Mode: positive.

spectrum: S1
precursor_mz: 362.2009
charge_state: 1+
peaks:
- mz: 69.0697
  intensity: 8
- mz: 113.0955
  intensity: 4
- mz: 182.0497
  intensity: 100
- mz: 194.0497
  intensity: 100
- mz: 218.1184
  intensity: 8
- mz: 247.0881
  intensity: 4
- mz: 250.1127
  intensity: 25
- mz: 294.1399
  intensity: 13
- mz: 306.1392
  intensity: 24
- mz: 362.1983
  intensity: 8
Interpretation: Not annotated. Elutes at 9.9 min.

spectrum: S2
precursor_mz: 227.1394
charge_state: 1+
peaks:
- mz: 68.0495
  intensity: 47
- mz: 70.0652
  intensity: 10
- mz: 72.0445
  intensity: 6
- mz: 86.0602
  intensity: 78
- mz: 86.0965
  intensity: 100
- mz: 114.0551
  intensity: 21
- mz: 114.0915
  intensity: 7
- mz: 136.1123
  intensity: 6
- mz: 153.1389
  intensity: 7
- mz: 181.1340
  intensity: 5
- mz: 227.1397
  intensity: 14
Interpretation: Level 2: cyclo(L-Leu-L-4-Hyp) | C11H18N2O3 | [M+H]+ | CC(C)CC1NC(=O)C2CC(O)CN2C1=O A positional isomer or stereoisomer could give the same spectrum. Elutes at 9.7 min.
Fragment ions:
  m/z 68.0495 C4H6N+ (loss of C7H13NO3)
  m/z 70.0652 C4H8N+ (loss of C7H11NO3)
  m/z 72.0445 C3H6NO+ (loss of C8H13NO2)
  m/z 86.0602 C4H8NO+ (loss of C7H11NO2)
  m/z 86.0965 C5H12N+ (loss of C6H7NO3)
  m/z 114.0551 C5H8NO2+ (loss of C6H11NO)
  m/z 114.0915 C6H12NO+ (loss of C5H7NO2)
  m/z 136.1123 C9H14N+ (loss of C2H5NO3)
  m/z 153.1389 C9H17N2+ (loss of C2H2O3)
  m/z 181.1340 C10H17N2O+ (loss of CH2O2)
  m/z 227.1397 C11H19N2O3+ (precursor)

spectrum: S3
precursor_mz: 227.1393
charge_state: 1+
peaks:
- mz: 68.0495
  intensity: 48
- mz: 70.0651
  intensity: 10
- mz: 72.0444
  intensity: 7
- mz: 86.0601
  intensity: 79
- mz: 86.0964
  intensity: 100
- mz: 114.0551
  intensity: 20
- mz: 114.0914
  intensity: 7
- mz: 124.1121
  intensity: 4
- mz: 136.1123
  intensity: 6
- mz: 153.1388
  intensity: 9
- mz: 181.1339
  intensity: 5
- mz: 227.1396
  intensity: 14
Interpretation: Level 2: cyclo(L-Leu-L-4-Hyp) | C11H18N2O3 | [M+H]+ | CC(C)CC1NC(=O)C2CC(O)CN2C1=O A positional isomer or stereoisomer could give the same spectrum. Elutes at 9.5 min.
Fragment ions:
  m/z 68.0495 C4H6N+ (loss of C7H13NO3)
  m/z 70.0651 C4H8N+ (loss of C7H11NO3)
  m/z 72.0444 C3H6NO+ (loss of C8H13NO2)
  m/z 86.0601 C4H8NO+ (loss of C7H11NO2)
  m/z 86.0964 C5H12N+ (loss of C6H7NO3)
  m/z 114.0551 C5H8NO2+ (loss of C6H11NO)
  m/z 114.0914 C6H12NO+ (loss of C5H7NO2)
  m/z 124.1121 C8H14N+ (loss of C3H5NO3)
  m/z 136.1123 C9H14N+ (loss of C2H5NO3)
  m/z 153.1388 C9H17N2+ (loss of C2H2O3)
  m/z 181.1339 C10H17N2O+ (loss of CH2O2)
  m/z 227.1396 C11H19N2O3+ (precursor)

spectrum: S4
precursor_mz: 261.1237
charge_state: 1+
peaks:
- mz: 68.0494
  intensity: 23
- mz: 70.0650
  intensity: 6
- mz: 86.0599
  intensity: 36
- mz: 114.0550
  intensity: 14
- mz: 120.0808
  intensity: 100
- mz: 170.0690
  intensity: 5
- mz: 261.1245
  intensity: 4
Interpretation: C14H17N2O3+; most likely C14H16N2O3 as [M+H]+. No structure assigned. Likely class: Carboxylic acids and derivatives. Estimated probability 0.92. Elutes at 9.5 min.
Structure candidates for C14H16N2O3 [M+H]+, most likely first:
  cyclo(Phe-4-Hyp), O=C1C(Cc2ccccc2)N=C(O)C2CC(O)CN12: 0.30
  cyclo(tyrosyl-prolyl), O=C1NC(Cc2ccc(O)cc2)C(=O)N2CCCC12: 0.27
  cyclo(-L-Phe-D-6-Hyp), O=C1C(Cc2ccccc2)N=C(O)C2(O)CCCN12: 0.09
  O=C1NC(Cc2ccccc2)C(=O)N2CCC(O)C12: 0.03
  something else: 0.31
Fragment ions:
  m/z 68.0494 C4H6N+ (loss of C10H11NO3)
  m/z 70.0650 C4H8N+ (loss of C10H9NO3)
  m/z 86.0599 C4H8NO+ (loss of C10H9NO2)
  m/z 114.0550 C5H8NO2+ (loss of C9H9NO)
  m/z 120.0808 C8H10N+ (loss of C6H7NO3)
  m/z 261.1245 C14H17N2O3+ (precursor)

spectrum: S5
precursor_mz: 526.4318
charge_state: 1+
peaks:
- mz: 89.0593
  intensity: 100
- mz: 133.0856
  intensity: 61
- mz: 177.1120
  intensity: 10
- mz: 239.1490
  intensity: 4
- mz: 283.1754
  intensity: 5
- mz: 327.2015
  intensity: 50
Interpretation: C27H60NO8+; most likely C27H56O8 as [M+NH4]+. No structure assigned. Estimated probability 0.99. Elutes at 9.8 min.
Structure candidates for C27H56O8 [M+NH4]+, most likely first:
  CCCCCCCCCCCCCOCCOCCOCCOCCOCCOCCOCCO: 0.19
  CCCCCCCCCCCC(C)OCCOCCOCCOCCOCCOCCOCCO (in silico): 0.10
  something else: 0.71
Fragment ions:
  m/z 239.1490 C10H23O6+
  m/z 283.1754 C12H27O7+
  m/z 327.2015 C14H31O8+ (loss of C13H29N)

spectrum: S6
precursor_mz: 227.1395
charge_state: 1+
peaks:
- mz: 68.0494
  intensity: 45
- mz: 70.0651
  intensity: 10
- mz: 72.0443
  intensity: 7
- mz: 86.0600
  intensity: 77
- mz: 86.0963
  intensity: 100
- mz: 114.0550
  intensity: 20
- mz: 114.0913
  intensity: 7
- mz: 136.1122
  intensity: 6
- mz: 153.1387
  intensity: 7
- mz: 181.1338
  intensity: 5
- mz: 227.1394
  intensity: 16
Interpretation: C11H18N2O3, seen as [M+H]+. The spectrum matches cyclo(L-Leu-L-4-Hyp), CC(C)CC1NC(=O)C2CC(O)CN2C1=O (MSI level 2). Stereochemistry is not determined. Elutes at 9.9 min.
Fragment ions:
  m/z 68.0494 C4H6N+ (loss of C7H13NO3)
  m/z 70.0651 C4H8N+ (loss of C7H11NO3)
  m/z 72.0443 C3H6NO+ (loss of C8H13NO2)
  m/z 86.0600 C4H8NO+ (loss of C7H11NO2)
  m/z 86.0963 C5H12N+ (loss of C6H7NO3)
  m/z 114.0550 C5H8NO2+ (loss of C6H11NO)
  m/z 114.0913 C6H12NO+ (loss of C5H7NO2)
  m/z 136.1122 C9H14N+ (loss of C2H5NO3)
  m/z 153.1387 C9H17N2+ (loss of C2H2O3)
  m/z 181.1338 C10H17N2O+ (loss of CH2O2)
  m/z 227.1394 C11H19N2O3+ (precursor)

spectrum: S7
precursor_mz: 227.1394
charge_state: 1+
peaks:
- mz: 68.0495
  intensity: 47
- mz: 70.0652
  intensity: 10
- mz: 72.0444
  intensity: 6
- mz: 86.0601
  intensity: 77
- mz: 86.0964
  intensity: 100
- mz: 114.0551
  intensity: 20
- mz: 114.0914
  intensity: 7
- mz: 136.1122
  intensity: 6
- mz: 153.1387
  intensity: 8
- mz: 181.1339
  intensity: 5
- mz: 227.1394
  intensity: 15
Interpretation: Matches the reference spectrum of cyclo(L-Leu-L-4-Hyp). Formula C11H18N2O3, ion [M+H]+, structure CC(C)CC1NC(=O)C2CC(O)CN2C1=O. Stereochemistry is not determined. Elutes at 9.4 min.
Fragment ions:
  m/z 68.0495 C4H6N+ (loss of C7H13NO3)
  m/z 70.0652 C4H8N+ (loss of C7H11NO3)
  m/z 72.0444 C3H6NO+ (loss of C8H13NO2)
  m/z 86.0601 C4H8NO+ (loss of C7H11NO2)
  m/z 86.0964 C5H12N+ (loss of C6H7NO3)
  m/z 114.0551 C5H8NO2+ (loss of C6H11NO)
  m/z 114.0914 C6H12NO+ (loss of C5H7NO2)
  m/z 136.1122 C9H14N+ (loss of C2H5NO3)
  m/z 153.1387 C9H17N2+ (loss of C2H2O3)
  m/z 181.1339 C10H17N2O+ (loss of CH2O2)
  m/z 227.1394 C11H19N2O3+ (precursor)

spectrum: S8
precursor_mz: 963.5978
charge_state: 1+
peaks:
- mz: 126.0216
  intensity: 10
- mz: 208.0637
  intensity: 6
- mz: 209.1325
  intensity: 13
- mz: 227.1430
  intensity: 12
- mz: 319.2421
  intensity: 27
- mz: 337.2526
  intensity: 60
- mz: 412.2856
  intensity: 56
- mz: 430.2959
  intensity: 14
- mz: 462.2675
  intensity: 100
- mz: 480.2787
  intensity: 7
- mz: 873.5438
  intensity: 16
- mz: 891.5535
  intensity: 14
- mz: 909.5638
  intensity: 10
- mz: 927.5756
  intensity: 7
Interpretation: Unknown. Elutes at 9.6 min.

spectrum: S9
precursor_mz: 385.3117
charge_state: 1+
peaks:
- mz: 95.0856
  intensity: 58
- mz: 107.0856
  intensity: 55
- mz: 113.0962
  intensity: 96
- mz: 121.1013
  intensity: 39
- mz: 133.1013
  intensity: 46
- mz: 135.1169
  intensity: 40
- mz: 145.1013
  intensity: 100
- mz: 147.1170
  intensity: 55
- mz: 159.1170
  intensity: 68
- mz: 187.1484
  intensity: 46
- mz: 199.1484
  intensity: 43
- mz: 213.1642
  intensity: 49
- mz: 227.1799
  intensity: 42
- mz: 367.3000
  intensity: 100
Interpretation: Composition C26H41O2+; not identified further. Estimated probability 0.99. Elutes at 9.7 min.
Fragment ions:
  m/z 95.0856 C7H11+
  m/z 107.0856 C8H11+
  m/z 113.0962 C7H13O+
  m/z 121.1013 C9H13+
  m/z 133.1013 C10H13+
  m/z 135.1169 C10H15+
  m/z 145.1013 C11H13+
  m/z 147.1170 C11H15+
  m/z 159.1170 C12H15+
  m/z 187.1484 C14H19+ (loss of C12H22O2)
  m/z 199.1484 C15H19+ (loss of C11H22O2)
  m/z 213.1642 C16H21+ (loss of C10H20O2)
  m/z 227.1799 C17H23+ (loss of C9H18O2)
  m/z 367.3000 C26H39O+ (loss of H2O)

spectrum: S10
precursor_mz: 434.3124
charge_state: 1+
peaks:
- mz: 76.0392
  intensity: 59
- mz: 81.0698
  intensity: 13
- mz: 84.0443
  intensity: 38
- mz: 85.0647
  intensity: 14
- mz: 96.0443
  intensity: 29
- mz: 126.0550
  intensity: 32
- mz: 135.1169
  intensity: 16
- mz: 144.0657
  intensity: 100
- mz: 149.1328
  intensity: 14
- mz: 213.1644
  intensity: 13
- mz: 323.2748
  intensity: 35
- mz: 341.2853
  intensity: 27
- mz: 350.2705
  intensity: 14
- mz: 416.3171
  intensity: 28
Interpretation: C22H44NO7+; most likely C22H43NO7 as [M+H]+. No structure assigned. Estimated probability 0.98. Elutes at 9.6 min.
Fragment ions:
  m/z 76.0392 C2H6NO2+
  m/z 81.0698 C6H9+
  m/z 84.0443 C4H6NO+
  m/z 85.0647 C5H9O+
  m/z 96.0443 C5H6NO+
  m/z 126.0550 C6H8NO2+
  m/z 135.1169 C10H15+
  m/z 144.0657 C6H10NO3+
  m/z 149.1328 C11H17+
  m/z 213.1644 C16H21+
  m/z 350.2705 C21H36NO3+ (loss of CH8O4)

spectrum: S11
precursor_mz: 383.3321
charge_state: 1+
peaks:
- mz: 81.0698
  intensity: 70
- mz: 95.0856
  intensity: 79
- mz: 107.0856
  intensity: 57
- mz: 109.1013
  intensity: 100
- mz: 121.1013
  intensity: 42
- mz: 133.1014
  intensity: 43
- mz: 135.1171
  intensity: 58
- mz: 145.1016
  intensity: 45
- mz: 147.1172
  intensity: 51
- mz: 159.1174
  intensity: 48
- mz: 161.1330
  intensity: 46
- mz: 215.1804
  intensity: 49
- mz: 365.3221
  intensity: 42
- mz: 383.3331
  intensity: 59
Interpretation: Composition C27H43O+; not identified further. Estimated probability 0.98. Elutes at 9.9 min.
Fragment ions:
  m/z 81.0698 C6H9+
  m/z 95.0856 C7H11+
  m/z 107.0856 C8H11+
  m/z 109.1013 C8H13+
  m/z 121.1013 C9H13+
  m/z 133.1014 C10H13+
  m/z 135.1171 C10H15+
  m/z 145.1016 C11H13+
  m/z 147.1172 C11H15+
  m/z 159.1174 C12H15+
  m/z 161.1330 C12H17+
  m/z 215.1804 C16H23+ (loss of C11H20O)
  m/z 383.3331 C27H43O+ (precursor)

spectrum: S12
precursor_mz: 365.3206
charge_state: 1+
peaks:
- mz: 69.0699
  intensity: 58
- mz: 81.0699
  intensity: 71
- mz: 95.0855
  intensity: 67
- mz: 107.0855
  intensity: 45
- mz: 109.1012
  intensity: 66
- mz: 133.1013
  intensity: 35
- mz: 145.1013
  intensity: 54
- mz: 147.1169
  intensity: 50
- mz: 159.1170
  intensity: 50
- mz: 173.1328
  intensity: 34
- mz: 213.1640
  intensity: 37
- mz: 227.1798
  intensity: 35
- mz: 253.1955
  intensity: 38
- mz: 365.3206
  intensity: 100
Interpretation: Composition C27H41+; not identified further. Likely class: Steroids and steroid derivatives. Estimated probability 0.99. Elutes at 9.7 min.
Fragment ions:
  m/z 69.0699 C5H9+
  m/z 81.0699 C6H9+
  m/z 95.0855 C7H11+
  m/z 107.0855 C8H11+
  m/z 109.1012 C8H13+
  m/z 133.1013 C10H13+
  m/z 145.1013 C11H13+
  m/z 147.1169 C11H15+
  m/z 159.1170 C12H15+
  m/z 173.1328 C13H17+ (loss of C14H24)
  m/z 213.1640 C16H21+ (loss of C11H20)
  m/z 227.1798 C17H23+ (loss of C10H18)
  m/z 253.1955 C19H25+ (loss of C8H16)
  m/z 365.3206 C27H41+ (precursor)

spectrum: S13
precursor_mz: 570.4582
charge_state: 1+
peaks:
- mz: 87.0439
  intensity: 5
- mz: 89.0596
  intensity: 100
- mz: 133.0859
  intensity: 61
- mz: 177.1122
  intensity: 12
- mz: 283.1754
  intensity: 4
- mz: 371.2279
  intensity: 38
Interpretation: C29H64NO9+; most likely C29H60O9 as [M+NH4]+. No structure assigned. Estimated probability 0.96. Elutes at 9.9 min.
Structure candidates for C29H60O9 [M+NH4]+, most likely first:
  CCCCCCCCCCCC(C)OCCOCCOCCOCCOCCOCCOCCOCCO: 0.26
  CCCCCCCCCCCCCOCCOCCOCCOCCOCCOCCOCCOCCO: 0.14
  CCCCCCCCCCC(CC)OCCOCCOCCOCCOCCOCCOCCOCCO (in silico): 0.04
  CCCCCCC(CCCCCC)OCCOCCOCCOCCOCCOCCOCCOCCO (in silico): 0.03
  something else: 0.53
Fragment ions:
  m/z 87.0439 C4H7O2+
  m/z 89.0596 C4H9O2+
  m/z 133.0859 C6H13O3+
  m/z 177.1122 C8H17O4+
  m/z 283.1754 C12H27O7+
  m/z 371.2279 C16H35O9+ (loss of C13H29N)

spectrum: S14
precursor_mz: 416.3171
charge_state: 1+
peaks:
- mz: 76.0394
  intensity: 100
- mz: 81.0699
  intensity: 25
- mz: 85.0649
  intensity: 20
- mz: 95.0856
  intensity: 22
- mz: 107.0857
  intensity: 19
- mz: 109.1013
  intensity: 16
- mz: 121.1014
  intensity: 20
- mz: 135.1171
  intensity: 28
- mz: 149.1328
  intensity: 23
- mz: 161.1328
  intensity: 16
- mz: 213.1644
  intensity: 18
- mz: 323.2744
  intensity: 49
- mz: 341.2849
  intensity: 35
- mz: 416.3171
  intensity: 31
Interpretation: Composition C26H42NO3+; not identified further. Estimated probability 1.00. Elutes at 9.6 min.
Fragment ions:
  m/z 76.0394 C2H6NO2+
  m/z 81.0699 C6H9+
  m/z 85.0649 C5H9O+
  m/z 95.0856 C7H11+
  m/z 107.0857 C8H11+
  m/z 109.1013 C8H13+
  m/z 121.1014 C9H13+
  m/z 135.1171 C10H15+
  m/z 149.1328 C11H17+
  m/z 161.1328 C12H17+
  m/z 213.1644 C16H21+
  m/z 323.2744 C24H35+ (loss of C2H7NO3)
  m/z 341.2849 C24H37O+ (loss of C2H5NO2)
  m/z 416.3171 C26H42NO3+ (precursor)

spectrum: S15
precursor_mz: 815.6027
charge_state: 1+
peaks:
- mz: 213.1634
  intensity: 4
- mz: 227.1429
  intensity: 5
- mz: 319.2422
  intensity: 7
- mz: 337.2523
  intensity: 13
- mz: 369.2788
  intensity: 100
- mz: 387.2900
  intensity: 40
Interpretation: Unknown. Elutes at 9.6 min.

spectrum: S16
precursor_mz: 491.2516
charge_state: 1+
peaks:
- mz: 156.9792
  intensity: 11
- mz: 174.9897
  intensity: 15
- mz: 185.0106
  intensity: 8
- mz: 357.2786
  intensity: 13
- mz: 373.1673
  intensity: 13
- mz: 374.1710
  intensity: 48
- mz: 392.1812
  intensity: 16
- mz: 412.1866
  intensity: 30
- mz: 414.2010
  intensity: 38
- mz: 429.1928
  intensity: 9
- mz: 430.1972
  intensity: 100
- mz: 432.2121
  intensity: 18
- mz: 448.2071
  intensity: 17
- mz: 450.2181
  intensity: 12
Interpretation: Not annotated. Elutes at 9.6 min.

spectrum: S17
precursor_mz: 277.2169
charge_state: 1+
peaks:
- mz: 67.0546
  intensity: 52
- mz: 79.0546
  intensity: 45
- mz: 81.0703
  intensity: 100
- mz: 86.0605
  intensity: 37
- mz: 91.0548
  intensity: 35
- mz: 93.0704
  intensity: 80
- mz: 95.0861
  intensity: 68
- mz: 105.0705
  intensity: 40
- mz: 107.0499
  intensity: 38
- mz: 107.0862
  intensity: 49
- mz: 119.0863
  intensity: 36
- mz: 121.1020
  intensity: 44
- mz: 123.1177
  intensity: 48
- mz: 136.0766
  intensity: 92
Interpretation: Composition C18H29O2+; not identified further. Estimated probability 1.00. Elutes at 9.8 min.
Fragment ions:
  m/z 67.0546 C5H7+
  m/z 79.0546 C6H7+ (loss of C12H22O2)
  m/z 81.0703 C6H9+ (loss of C12H20O2)
  m/z 91.0548 C7H7+ (loss of C11H22O2)
  m/z 93.0704 C7H9+ (loss of C11H20O2)
  m/z 95.0861 C7H11+ (loss of C11H18O2)
  m/z 105.0705 C8H9+ (loss of C10H20O2)
  m/z 107.0499 C7H7O+ (loss of C11H22O)
  m/z 107.0862 C8H11+ (loss of C10H18O2)
  m/z 119.0863 C9H11+ (loss of C9H18O2)
  m/z 121.1020 C9H13+ (loss of C9H16O2)
  m/z 123.1177 C9H15+ (loss of C9H14O2)

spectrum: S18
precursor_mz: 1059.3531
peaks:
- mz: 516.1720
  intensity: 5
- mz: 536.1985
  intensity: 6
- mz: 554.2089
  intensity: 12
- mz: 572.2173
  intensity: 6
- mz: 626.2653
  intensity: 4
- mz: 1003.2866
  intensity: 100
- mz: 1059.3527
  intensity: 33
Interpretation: No annotation. Elutes at 9.6 min.

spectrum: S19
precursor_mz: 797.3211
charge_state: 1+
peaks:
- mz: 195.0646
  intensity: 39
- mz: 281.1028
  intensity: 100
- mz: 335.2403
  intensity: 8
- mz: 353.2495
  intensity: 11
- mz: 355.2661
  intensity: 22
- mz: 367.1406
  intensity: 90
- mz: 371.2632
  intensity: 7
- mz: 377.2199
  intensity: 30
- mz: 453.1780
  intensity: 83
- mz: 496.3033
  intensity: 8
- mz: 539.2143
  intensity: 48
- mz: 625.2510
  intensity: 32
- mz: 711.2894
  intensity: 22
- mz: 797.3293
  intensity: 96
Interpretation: Unassigned. Elutes at 9.7 min.

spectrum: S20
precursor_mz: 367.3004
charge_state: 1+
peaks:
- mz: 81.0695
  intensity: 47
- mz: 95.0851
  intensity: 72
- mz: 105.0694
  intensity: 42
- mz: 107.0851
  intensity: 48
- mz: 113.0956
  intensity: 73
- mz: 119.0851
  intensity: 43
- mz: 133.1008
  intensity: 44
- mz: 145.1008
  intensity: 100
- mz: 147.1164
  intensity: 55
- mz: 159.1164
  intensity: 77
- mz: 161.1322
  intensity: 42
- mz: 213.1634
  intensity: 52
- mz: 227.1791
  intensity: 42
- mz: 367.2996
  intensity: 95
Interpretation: Precursor ion composition C26H39O+; no structure assigned. Elutes at 9.7 min.
Fragment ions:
  m/z 81.0695 C6H9+
  m/z 95.0851 C7H11+
  m/z 105.0694 C8H9+
  m/z 107.0851 C8H11+
  m/z 113.0956 C7H13O+
  m/z 119.0851 C9H11+
  m/z 133.1008 C10H13+
  m/z 145.1008 C11H13+
  m/z 147.1164 C11H15+
  m/z 159.1164 C12H15+
  m/z 161.1322 C12H17+
  m/z 213.1634 C16H21+ (loss of C10H18O)
  m/z 227.1791 C17H23+ (loss of C9H16O)
  m/z 367.2996 C26H39O+ (precursor)

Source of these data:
Species: Burkholderia
Instrument: Orbitrap ID-X
Medium: 2S4G
Method: Orbitrap ID-X LC-MS/MS
Extract: butanol
Title: Non-targeted LC-MS/MS of culture extract of heterologous lasso peptide production strains
